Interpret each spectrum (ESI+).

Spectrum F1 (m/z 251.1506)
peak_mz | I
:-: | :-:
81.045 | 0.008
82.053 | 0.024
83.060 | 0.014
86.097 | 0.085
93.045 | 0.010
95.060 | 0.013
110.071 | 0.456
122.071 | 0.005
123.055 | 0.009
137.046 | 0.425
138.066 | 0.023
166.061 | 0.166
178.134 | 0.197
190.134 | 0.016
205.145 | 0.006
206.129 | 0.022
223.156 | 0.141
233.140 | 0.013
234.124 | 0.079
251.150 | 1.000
The ion is C12H19N4O2+. Estimated probability 1.00. RT = 0.6 min.
Peaks: 251.150 C12H19N4O2+ (precursor) | 234.124 C12H16N3O2+ (loss of NH3) | 223.156 C11H19N4O+ (loss of CO) | 206.129 C11H16N3O+ (loss of CH3NO) | 178.134 C10H16N3+ (loss of C2H3NO2) | 166.061 C7H8N3O2+ (loss of C5H11N) | 138.066 C6H8N3O+ | 137.046 C5H5N4O+ | 110.071 C5H8N3+ | 86.097 C5H12N+

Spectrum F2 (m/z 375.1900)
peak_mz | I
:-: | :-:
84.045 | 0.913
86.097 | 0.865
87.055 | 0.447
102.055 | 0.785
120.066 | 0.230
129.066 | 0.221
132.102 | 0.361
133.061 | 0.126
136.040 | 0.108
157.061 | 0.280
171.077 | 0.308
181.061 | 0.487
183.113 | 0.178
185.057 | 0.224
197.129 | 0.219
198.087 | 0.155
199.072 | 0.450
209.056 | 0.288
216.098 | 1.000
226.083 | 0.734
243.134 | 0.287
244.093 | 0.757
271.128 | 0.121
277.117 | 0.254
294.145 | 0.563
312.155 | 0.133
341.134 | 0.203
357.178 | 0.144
Likely formula C15H26N4O7 ([M+H]+, ion C15H27N4O7+). Estimated probability 0.96. RT = 0.9 min.
Peaks: 357.178 C15H25N4O6+ (loss of H2O) | 312.155 C14H22N3O5+ (loss of CH5NO2) | 294.145 C14H20N3O4+ (loss of CH7NO3) | 244.093 C9H14N3O5+ | 243.134 C11H19N2O4+ | 226.083 C9H12N3O4+ | 216.098 C8H14N3O4+ | 199.072 C8H11N2O4+ | 198.087 C8H12N3O3+ | 197.129 C10H17N2O2+ | 185.057 C7H9N2O4+ | 183.113 C9H15N2O2+ | 181.061 C8H9N2O3+ | 171.077 C7H11N2O3+ | 157.061 C6H9N2O3+ | 136.040 C7H6NO2+ | 133.061 C4H9N2O3+ | 132.102 C6H14NO2+ | 129.066 C5H9N2O2+ | 120.066 C4H10NO3+ | 102.055 C4H8NO2+ | 87.055 C3H7N2O+ | 86.097 C5H12N+ | 84.045 C4H6NO+
Candidates for C15H26N4O7 [M+H]+, with the chance of each: Asn-Glu-Ile, CCC(C)C(NC(=O)C(CCC(=O)O)NC(=O)C(N)CC(N)=O)C(=O)O, p=0.09 | Asn-Glu-Leu, CC(C)CC(NC(=O)C(CCC(=O)O)NC(=O)C(N)CC(N)=O)C(=O)O, p=0.06 | other, p=0.85

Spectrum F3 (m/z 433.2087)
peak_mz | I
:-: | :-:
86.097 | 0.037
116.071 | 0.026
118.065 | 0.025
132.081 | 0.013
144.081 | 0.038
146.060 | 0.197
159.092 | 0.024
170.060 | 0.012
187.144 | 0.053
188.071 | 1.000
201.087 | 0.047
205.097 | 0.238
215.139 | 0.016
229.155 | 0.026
Likely formula C21H28N4O6 ([M+H]+, ion C21H29N4O6+). Estimated probability 0.96. RT = 1.0 min.
Peaks: 205.097 C11H13N2O2+ | 201.087 C8H13N2O4+ | 188.071 C11H10NO2+ | 187.144 C9H19N2O2+ | 146.060 C9H8NO+

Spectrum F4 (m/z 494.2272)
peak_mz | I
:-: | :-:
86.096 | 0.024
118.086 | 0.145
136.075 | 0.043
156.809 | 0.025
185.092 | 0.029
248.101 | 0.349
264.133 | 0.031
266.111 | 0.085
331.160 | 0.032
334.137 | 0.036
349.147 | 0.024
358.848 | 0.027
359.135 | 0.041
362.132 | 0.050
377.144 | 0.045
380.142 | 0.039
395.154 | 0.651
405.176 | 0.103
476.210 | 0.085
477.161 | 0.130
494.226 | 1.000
Not annotated. RT = 1.3 min

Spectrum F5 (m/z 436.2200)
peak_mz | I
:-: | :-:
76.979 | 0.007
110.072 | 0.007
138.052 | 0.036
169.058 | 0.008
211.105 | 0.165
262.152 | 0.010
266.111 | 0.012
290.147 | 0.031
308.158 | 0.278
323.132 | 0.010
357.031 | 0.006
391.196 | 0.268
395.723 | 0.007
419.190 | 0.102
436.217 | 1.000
Unassigned. RT = 1.3 min

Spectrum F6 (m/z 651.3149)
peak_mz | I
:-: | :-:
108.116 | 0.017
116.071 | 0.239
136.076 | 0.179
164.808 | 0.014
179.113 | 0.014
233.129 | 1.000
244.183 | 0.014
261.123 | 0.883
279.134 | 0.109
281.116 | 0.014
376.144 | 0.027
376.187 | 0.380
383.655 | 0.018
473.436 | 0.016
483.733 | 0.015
Likely formula C33H42N6O8 ([M+H]+, ion C33H43N6O8+). Estimated probability 0.93. RT = 1.3 min.
Peaks: 376.187 C19H26N3O5+ | 279.134 C14H19N2O4+ | 261.123 C14H17N2O3+ | 233.129 C13H17N2O2+ | 136.076 C8H10NO+ | 116.071 C5H10NO2+

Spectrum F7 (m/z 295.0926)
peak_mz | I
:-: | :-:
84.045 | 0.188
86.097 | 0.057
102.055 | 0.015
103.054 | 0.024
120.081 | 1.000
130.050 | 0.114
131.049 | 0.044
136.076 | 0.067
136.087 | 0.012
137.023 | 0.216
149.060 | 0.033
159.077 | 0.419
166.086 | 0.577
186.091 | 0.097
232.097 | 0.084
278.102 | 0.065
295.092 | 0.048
Tentative composition C13H15N2O6+. Estimated probability 0.51. RT = 1.5 min.
Peaks: 295.092 C13H15N2O6+ (precursor) | 186.091 C12H12NO+ | 166.086 C9H12NO2+ | 159.077 C6H11N2O3+ | 137.023 C7H5O3+ | 136.076 C8H10NO+ | 131.049 C9H7O+ | 130.050 C5H8NO3+ | 120.081 C8H10N+ | 84.045 C4H6NO+

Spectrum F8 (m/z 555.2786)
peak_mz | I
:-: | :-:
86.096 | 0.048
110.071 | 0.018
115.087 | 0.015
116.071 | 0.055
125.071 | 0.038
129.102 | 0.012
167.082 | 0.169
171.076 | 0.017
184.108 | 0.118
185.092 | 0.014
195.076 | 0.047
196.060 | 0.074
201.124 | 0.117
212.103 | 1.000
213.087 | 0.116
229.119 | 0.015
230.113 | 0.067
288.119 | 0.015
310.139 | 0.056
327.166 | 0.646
Likely formula C24H38N6O9 ([M+H]+, ion C24H39N6O9+). Likely class: Polypeptides. Estimated probability 0.99. RT = 1.9 min.
Peaks: 230.113 C9H16N3O4+ | 213.087 C9H13N2O4+ | 212.103 C9H14N3O3+ | 201.124 C9H17N2O3+ | 196.060 C9H10NO4+ | 195.076 C9H11N2O3+ | 184.108 C8H14N3O2+ | 167.082 C8H11N2O2+ | 116.071 C5H10NO2+ | 86.096 C5H12N+
Candidates for C24H38N6O9 [M+H]+, with the chance of each: CCC(C)C(NC(=O)C(N)CC(=O)O)C(=O)N1CCCC1C(=O)NC(CC(N)=O)C(=O)N1CCCC1C(=O)O (in silico), p=0.07 | CC(C)CC(NC(=O)C(N)CC(=O)O)C(=O)N1CCCC1C(=O)NC(CC(N)=O)C(=O)N1CCCC1C(=O)O (in silico), p=0.03 | other, p=0.90

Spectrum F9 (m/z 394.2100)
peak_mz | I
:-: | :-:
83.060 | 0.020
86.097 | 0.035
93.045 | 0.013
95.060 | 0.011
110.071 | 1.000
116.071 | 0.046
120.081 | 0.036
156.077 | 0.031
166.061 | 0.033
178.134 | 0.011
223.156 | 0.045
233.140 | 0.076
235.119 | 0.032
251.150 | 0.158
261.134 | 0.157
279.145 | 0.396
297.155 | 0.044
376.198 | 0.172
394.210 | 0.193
Likely formula C18H27N5O5 ([M+H]+, ion C18H28N5O5+). Estimated probability 0.99. RT = 1.9 min.
Peaks: 394.210 C18H28N5O5+ (precursor) | 376.198 C18H26N5O4+ (loss of H2O) | 279.145 C13H19N4O3+ | 261.134 C13H17N4O2+ | 251.150 C12H19N4O2+ | 233.140 C12H17N4O+ | 223.156 C11H19N4O+ | 116.071 C5H10NO2+ | 110.071 C5H8N3+
Candidates for C18H27N5O5 [M+H]+, with the chance of each: CC(C)CC(NC=O)C(=O)NC(Cc1cnc[nH]1)C(=O)N1CCCC1C(=O)O (in silico), p=0.09 | CCC(C)C(NC=O)C(=O)NC(Cc1cnc[nH]1)C(=O)N1CCCC1C(=O)O (in silico), p=0.07 | other, p=0.84

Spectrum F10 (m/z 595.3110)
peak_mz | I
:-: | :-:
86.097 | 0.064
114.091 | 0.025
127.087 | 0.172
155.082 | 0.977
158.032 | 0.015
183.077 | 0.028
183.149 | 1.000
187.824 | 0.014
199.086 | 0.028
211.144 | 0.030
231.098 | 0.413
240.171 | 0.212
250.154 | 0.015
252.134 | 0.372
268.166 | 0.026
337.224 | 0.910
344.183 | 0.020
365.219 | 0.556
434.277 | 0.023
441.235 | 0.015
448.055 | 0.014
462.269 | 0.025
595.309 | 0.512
Likely formula C27H42N6O9 ([M+H]+, ion C27H43N6O9+). Estimated probability 0.99. RT = 2.1 min.
Peaks: 595.309 C27H43N6O9+ (precursor) | 365.219 C18H29N4O4+ | 252.134 C12H18N3O3+ | 240.171 C12H22N3O2+ | 231.098 C9H15N2O5+ | 183.149 C10H19N2O+ | 155.082 C7H11N2O2+ | 127.087 C6H11N2O+ | 86.097 C5H12N+
Candidates for C27H42N6O9 [M+H]+, with the chance of each: CCC(C)C(NC(=O)C1CCCN1C(=O)CNC(=O)C1CCCN1)C(=O)N1CCCC1C(=O)NC(CC(=O)O)C(=O)O (in silico), p=0.15 | other, p=0.85

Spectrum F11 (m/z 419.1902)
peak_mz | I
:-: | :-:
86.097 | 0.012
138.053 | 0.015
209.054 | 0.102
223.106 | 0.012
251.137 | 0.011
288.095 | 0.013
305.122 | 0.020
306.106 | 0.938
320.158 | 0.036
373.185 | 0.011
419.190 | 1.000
The ion is C18H28N4NaO6+. May be an in-source fragment. Estimated probability 0.98. RT = 2.1 min.
Peaks: 419.190 C18H28N4NaO6+ (precursor) | 306.106 C12H17N3NaO5+ | 209.054 C7H10N2NaO4+

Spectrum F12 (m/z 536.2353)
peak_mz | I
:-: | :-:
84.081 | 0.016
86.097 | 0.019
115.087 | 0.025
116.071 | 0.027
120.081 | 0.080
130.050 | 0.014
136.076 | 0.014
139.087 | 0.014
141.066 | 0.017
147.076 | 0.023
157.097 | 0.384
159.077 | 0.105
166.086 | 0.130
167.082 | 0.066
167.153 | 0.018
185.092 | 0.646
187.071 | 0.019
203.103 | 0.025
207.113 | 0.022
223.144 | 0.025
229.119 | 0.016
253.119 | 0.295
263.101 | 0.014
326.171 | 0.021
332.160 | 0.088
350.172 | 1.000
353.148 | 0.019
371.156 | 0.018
Likely formula C24H33N5O9 ([M+H]+, ion C24H34N5O9+). Likely class: Polypeptides. Estimated probability 0.98. RT = 2.1 min.
Peaks: 350.172 C17H24N3O5+ | 332.160 C17H22N3O4+ | 253.119 C12H17N2O4+ | 185.092 C8H13N2O3+ | 167.082 C8H11N2O2+ | 166.086 C9H12NO2+ | 159.077 C6H11N2O3+ | 157.097 C7H13N2O2+ | 120.081 C8H10N+
Candidates for C24H33N5O9 [M+H]+, with the chance of each: CC(NC(=O)C(N)CC(=O)O)C(=O)N1CCCC1C(=O)NC(CO)C(=O)NC(Cc1ccccc1)C(=O)O (in silico), p=0.12 | CC(N)C(=O)NC(CC(=O)O)C(=O)N1CCCC1C(=O)NC(CO)C(=O)NC(Cc1ccccc1)C(=O)O (in silico), p=0.06 | other, p=0.82

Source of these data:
Organisms in the study include: Pseudomonas, Bacillus
Instrument: Q Exactive
Run details: medium: LB agar; time: 72 h
Title: Pseud Bac timecourse 2
